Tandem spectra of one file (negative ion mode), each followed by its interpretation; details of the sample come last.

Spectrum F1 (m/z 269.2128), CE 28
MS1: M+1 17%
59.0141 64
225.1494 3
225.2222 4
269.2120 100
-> Ion formula C16H29O3-; adduct and structure open. It comes off at 293 s.
Peak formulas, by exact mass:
  m/z 269.2120 C16H29O3- precursor
  m/z 225.2222 C15H29O-
  m/z 225.1494 C13H21O3-
  m/z 59.0141 C2H3O2-

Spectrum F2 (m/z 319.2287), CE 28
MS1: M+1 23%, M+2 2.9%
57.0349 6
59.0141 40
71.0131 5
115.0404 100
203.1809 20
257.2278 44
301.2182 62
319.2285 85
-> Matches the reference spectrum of FA 20:4;O: C20H32O3, ion [M-H]-. Compound class: fatty acid. It comes off at 279 s.
Peak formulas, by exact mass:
  m/z 319.2285 C20H31O3- precursor
  m/z 301.2182 C20H29O2-
  m/z 257.2278 C19H29-
  m/z 203.1809 C15H23-
  m/z 115.0404 C5H7O3-
  m/z 71.0131 C3H3O2-
  m/z 59.0141 C2H3O2-
  m/z 57.0349 C3H5O-

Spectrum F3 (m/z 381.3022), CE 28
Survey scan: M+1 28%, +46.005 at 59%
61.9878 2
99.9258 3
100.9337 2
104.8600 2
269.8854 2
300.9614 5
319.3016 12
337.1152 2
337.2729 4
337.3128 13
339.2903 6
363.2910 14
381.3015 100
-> Ion formula C23H41O4-; adduct and structure open. It comes off at 292 s.
Peak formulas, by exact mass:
  m/z 381.3015 C23H41O4- precursor
  m/z 363.2910 C23H39O3-
  m/z 339.2903 C21H39O3-
  m/z 337.3128 C22H41O2-
  m/z 319.3016 C22H39O-

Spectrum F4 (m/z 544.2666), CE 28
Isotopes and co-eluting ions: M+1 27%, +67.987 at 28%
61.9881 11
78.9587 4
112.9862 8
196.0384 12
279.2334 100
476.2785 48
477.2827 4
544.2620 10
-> Ion formula C24H44NNaO9P-; adduct and structure open. Class: Glycerophospholipids. Another ion of the same compound would help confirm this. It comes off at 278 s.
Peak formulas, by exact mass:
  m/z 544.2620 C24H44NNaO9P- precursor
  m/z 279.2334 C18H31O2-
  m/z 112.9862 C2H2NaO4-
  m/z 78.9587 O3P-

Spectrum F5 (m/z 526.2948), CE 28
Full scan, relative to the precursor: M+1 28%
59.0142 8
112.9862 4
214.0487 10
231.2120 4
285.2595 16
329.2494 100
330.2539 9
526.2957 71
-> LPE 22:5, C27H46NO7P, [M-H]-; lysophosphatidylethanolamine by its class-specific fragments. It comes off at 296 s.
Peak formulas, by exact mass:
  m/z 526.2957 C27H45NO7P- precursor
  m/z 329.2494 C22H33O2-
  m/z 285.2595 C21H33-
  m/z 231.2120 C17H27-
  m/z 214.0487 C5H13NO6P-
  m/z 59.0142 C2H3O2-

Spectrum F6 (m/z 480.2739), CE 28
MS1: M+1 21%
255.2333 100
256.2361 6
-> C22H43NO8P-; most likely C22H44NO8P as [M-H]-. No structure assigned. Class: Glycerophospholipids. It comes off at 298 s.
Peak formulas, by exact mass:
  m/z 255.2333 C16H31O2-
Structure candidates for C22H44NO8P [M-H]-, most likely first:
  CCCCCCCCCCCCCCCC(=O)OCC(O)COP(=O)(O)OCCNC=O (in silico) (10%)
  CCCCCCCCCCCCCCCC(=O)OCC(COP(=O)(O)OCCN)OC=O (in silico) (7%)
  not listed (83%)

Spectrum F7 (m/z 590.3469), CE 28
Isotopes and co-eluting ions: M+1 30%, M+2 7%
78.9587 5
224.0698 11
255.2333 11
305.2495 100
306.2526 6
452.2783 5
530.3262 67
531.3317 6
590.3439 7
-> Lipid: LPC 20:3 (C28H52NO7P, [M+HCOO]-). It comes off at 296 s.
Peak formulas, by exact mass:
  m/z 590.3439 C29H53NO9P- precursor
  m/z 530.3262 C27H49NO7P-
  m/z 452.2783 C21H43NO7P-
  m/z 305.2495 C20H33O2-
  m/z 255.2333 C16H31O2-
  m/z 224.0698 C7H15NO5P-
  m/z 78.9587 O3P-

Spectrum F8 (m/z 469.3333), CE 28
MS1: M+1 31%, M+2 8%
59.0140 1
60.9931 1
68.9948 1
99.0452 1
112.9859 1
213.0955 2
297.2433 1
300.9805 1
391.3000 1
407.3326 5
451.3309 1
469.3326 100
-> C30H45O4-; most likely C30H46O4 as [M-H]-. No structure assigned. Class: Prenol lipids. It comes off at 288 s.
Peak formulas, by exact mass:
  m/z 469.3326 C30H45O4- precursor
  m/z 407.3326 C29H43O-
  m/z 391.3000 C28H39O-
  m/z 297.2433 C18H33O3-
  m/z 99.0452 C5H7O2-
  m/z 60.9931 CHO3-
  m/z 59.0140 C2H3O2-
Structure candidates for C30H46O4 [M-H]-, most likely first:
  11-Keto-beta-boswellic acid, CC1CCC2(C)CCC3(C)C(=CC(=O)C4C5(C)CCC(O)C(C)(C(=O)O)C5CCC43C)C2C1C (18%)
  Gypsogenin, CC1(C)CCC2(C(=O)O)CCC3(C)C(=CCC4C5(C)CCC(O)C(C)(C=O)C5CCC43C)C2C1 (13%)
  CC1(C)CCC2(C)CCC3(C)C(=CC(=O)C4C5(C)CCC(O)C(C)(C(=O)O)C5CCC43C)C2C1 (6%)
  not listed (63%)

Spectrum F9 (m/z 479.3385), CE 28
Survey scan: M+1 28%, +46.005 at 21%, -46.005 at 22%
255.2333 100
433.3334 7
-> Ion formula C28H47O6-; adduct and structure open. It comes off at 297 s.
Peak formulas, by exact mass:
  m/z 433.3334 C27H45O4-
  m/z 255.2333 C16H31O2-

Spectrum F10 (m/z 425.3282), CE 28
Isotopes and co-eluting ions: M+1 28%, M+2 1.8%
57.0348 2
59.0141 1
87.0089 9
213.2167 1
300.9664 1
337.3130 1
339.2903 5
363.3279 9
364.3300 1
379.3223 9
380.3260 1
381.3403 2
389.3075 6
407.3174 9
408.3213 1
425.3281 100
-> Ion formula C25H45O5-; adduct and structure open. It comes off at 297 s.
Peak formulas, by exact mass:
  m/z 425.3281 C25H45O5- precursor
  m/z 407.3174 C25H43O4-
  m/z 389.3075 C25H41O3-
  m/z 379.3223 C24H43O3-
  m/z 363.3279 C24H43O2-
  m/z 339.2903 C21H39O3-
  m/z 337.3130 C22H41O2-
  m/z 87.0089 C3H3O3-
  m/z 59.0141 C2H3O2-
  m/z 57.0348 C3H5O-

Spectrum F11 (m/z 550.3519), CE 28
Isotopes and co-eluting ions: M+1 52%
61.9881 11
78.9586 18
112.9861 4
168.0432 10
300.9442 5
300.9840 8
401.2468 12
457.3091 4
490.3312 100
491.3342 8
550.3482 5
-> Ion formula C27H53NO8P-; adduct and structure open. Class: Glycerophospholipids. It comes off at 301 s.
Peak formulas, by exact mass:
  m/z 550.3482 C27H53NO8P- precursor
  m/z 490.3312 C25H49NO6P-
  m/z 457.3091 C25H46O5P-
  m/z 401.2468 C21H38O5P-
  m/z 168.0432 C4H11NO4P-
  m/z 78.9586 O3P-

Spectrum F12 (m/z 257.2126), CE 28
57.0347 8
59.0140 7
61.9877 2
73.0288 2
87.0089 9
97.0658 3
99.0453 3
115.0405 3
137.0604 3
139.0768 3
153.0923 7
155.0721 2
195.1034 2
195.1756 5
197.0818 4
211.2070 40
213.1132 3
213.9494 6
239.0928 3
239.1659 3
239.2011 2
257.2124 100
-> Ion formula C15H29O3-; adduct and structure open. Class: Fatty Acyls. It comes off at 283 s.
Peak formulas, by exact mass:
  m/z 257.2124 C15H29O3- precursor
  m/z 239.2011 C15H27O2-
  m/z 211.2070 C14H27O-
  m/z 195.1756 C13H23O-
  m/z 139.0768 C8H11O2-
  m/z 115.0405 C5H7O3-
  m/z 99.0453 C5H7O2-
  m/z 97.0658 C6H9O-
  m/z 87.0089 C3H3O3-
  m/z 73.0288 C3H5O2-
  m/z 59.0140 C2H3O2-
  m/z 57.0347 C3H5O-

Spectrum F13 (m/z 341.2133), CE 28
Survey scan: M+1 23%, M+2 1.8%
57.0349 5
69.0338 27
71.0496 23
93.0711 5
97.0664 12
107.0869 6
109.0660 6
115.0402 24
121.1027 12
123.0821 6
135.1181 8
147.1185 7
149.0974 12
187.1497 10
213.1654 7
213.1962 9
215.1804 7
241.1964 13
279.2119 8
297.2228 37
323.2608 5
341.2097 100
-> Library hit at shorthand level: FA 22:7;O | C22H30O3 | [M-H]-. (fatty acid). It comes off at 293 s.
Peak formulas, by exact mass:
  m/z 341.2097 C22H29O3- precursor
  m/z 297.2228 C21H29O-
  m/z 279.2119 C21H27-
  m/z 241.1964 C18H25-
  m/z 215.1804 C16H23-
  m/z 213.1654 C16H21-
  m/z 187.1497 C14H19-
  m/z 149.0974 C10H13O-
  m/z 147.1185 C11H15-
  m/z 135.1181 C10H15-
  m/z 123.0821 C8H11O-
  m/z 121.1027 C9H13-
  m/z 115.0402 C5H7O3-
  m/z 109.0660 C7H9O-
  m/z 107.0869 C8H11-
  m/z 97.0664 C6H9O-
  m/z 93.0711 C7H9-
  m/z 71.0496 C4H7O-
  m/z 69.0338 C4H5O-
  m/z 57.0349 C3H5O-

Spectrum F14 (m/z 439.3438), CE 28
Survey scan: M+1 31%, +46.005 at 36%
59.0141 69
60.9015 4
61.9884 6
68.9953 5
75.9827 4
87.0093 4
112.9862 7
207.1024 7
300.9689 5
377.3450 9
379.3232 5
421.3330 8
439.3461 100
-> Ion formula C26H47O5-; adduct and structure open. It comes off at 290 s.
Peak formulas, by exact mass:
  m/z 439.3461 C26H47O5- precursor
  m/z 421.3330 C26H45O4-
  m/z 379.3232 C24H43O3-
  m/z 207.1024 C12H15O3-
  m/z 87.0093 C3H3O3-
  m/z 59.0141 C2H3O2-

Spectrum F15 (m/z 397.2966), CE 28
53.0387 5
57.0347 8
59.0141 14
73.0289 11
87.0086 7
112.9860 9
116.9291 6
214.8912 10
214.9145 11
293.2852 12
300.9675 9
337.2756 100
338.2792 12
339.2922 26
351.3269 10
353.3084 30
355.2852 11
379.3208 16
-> Ion formula C23H41O5-; adduct and structure open. It comes off at 297 s.
Peak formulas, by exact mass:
  m/z 355.2852 C21H39O4-
  m/z 339.2922 C21H39O3-
  m/z 337.2756 C21H37O3-
  m/z 293.2852 C20H37O-
  m/z 87.0086 C3H3O3-
  m/z 73.0289 C3H5O2-
  m/z 59.0141 C2H3O2-
  m/z 57.0347 C3H5O-

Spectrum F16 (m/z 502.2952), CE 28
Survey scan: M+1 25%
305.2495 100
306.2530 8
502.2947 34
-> lysophosphatidylethanolamine; LPE 20:3; C25H46NO7P; [M-H]-. Double-bond position and branching are not determined. It comes off at 289 s.
Peak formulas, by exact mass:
  m/z 502.2947 C25H45NO7P- precursor
  m/z 305.2495 C20H33O2-

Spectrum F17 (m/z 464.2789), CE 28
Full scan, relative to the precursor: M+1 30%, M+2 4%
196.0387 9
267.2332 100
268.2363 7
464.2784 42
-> [M-H]- of LPE 17:1, C22H44NO7P (rule-based lipid annotation). It comes off at 296 s.
Peak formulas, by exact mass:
  m/z 464.2784 C22H43NO7P- precursor
  m/z 267.2332 C17H31O2-
  m/z 196.0387 C5H11NO5P-

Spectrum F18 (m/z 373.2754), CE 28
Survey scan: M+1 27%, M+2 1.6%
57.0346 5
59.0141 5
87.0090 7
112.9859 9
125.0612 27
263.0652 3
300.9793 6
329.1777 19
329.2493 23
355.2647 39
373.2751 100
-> Ion formula probably C24H37O3-. It comes off at 297 s.
Peak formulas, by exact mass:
  m/z 373.2751 C24H37O3- precursor
  m/z 355.2647 C24H35O2-
  m/z 329.2493 C22H33O2-
  m/z 125.0612 C7H9O2-
  m/z 87.0090 C3H3O3-
  m/z 59.0141 C2H3O2-
  m/z 57.0346 C3H5O-

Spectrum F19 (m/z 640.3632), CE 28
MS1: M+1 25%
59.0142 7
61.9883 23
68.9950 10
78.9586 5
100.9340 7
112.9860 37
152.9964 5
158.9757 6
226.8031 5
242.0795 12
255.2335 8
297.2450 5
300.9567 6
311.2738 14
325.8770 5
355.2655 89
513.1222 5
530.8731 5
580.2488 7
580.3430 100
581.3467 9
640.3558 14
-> lysophosphatidylcholine; LPC 24:6; C32H54NO7P; [M+HCOO]-. It comes off at 291 s.
Peak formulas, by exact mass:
  m/z 640.3558 C33H55NO9P- precursor
  m/z 580.3430 C31H51NO7P-
  m/z 355.2655 C24H35O2-
  m/z 311.2738 C23H35-
  m/z 297.2450 C18H33O3-
  m/z 255.2335 C16H31O2-
  m/z 242.0795 C7H17NO6P-
  m/z 152.9964 C3H6O5P-
  m/z 78.9586 O3P-
  m/z 59.0142 C2H3O2-

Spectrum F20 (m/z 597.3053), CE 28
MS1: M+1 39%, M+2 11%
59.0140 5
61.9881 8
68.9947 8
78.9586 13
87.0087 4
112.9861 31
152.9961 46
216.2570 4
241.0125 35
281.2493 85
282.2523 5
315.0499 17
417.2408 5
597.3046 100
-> lysophosphatidylinositol; LPI 18:1; C27H51O12P; [M-H]-. It comes off at 289 s.
Peak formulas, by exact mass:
  m/z 597.3046 C27H50O12P- precursor
  m/z 417.2408 C21H38O6P-
  m/z 315.0499 C9H16O10P-
  m/z 281.2493 C18H33O2-
  m/z 241.0125 C6H10O8P-
  m/z 152.9961 C3H6O5P-
  m/z 87.0087 C3H3O3-
  m/z 78.9586 O3P-
  m/z 59.0140 C2H3O2-

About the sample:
Sample origin: Mus musculus
Mass spectrometer: Thermo Q Exactive HF hybrid Orbitrap
Medium: standard chow diet
Material: liver
Title: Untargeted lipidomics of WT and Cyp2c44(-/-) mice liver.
